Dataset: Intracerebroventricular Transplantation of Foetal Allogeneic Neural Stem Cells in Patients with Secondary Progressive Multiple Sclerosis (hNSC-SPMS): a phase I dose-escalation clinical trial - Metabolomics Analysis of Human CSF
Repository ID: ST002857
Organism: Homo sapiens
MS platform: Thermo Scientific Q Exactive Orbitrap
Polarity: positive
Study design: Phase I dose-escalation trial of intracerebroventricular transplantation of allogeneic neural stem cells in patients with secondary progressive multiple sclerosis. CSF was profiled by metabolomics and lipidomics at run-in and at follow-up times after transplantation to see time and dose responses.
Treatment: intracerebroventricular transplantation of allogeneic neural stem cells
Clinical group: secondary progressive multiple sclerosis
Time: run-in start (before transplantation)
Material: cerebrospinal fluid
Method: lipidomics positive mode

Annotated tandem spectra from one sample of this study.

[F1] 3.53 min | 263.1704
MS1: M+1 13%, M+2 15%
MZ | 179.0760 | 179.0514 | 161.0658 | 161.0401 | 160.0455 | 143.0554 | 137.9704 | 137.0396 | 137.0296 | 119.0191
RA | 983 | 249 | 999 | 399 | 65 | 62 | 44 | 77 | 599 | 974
Unknown.

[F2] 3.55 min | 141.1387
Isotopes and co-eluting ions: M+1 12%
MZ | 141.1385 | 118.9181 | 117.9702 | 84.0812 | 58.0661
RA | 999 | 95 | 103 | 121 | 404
annotation | precursor | - | - | C5H10N+ loss of C3H7N | C3H8N+ loss of C5H9N
Composition C8H17N2+; not identified further. Estimated probability 0.99.

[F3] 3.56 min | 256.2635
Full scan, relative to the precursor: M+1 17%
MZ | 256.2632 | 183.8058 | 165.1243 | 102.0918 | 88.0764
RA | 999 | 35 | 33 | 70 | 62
annotation | precursor | - | - | C5H12NO+ | C4H10NO+
Composition C16H34NO+; not identified further. Estimated probability 1.00.
Candidates for C16H33NO [M+H]+, with the chance of each: 0.37 Palmitamide, CCCCCCCCCCCCCCCC(N)=O; 0.06 N-(12-methyltridecyl)acetamide, CC(=O)NCCCCCCCCCCCC(C)C; 0.05 N-tetradecylacetamide, CCCCCCCCCCCCCCNC(C)=O; 0.52 something else

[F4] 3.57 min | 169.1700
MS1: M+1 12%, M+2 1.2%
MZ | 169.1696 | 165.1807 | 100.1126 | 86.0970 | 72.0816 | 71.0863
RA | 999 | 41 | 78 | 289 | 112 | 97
annotation | precursor | - | C6H14N+ loss of C4H7N | C5H12N+ loss of C5H9N | C4H10N+ loss of C6H11N | C5H11+ loss of C5H10N2
Composition C10H21N2+; not identified further. Estimated probability 0.99.

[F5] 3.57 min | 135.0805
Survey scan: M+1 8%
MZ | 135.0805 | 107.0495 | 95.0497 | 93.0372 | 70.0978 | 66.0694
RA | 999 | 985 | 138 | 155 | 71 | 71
annotation | precursor | C7H7O+ loss of C2H4 | C6H7O+ loss of C3H4 | - | - | -
Composition C9H11O+; not identified further. Estimated probability 1.00.
Candidates, with the chance of each: 0.15 1-phenoxypropan-2-ol, CC(O)COc1ccccc1 as [M+H-H2O]+; 0.05 anol, CC=Cc1ccc(O)cc1 as [M+H]+; 0.80 something else
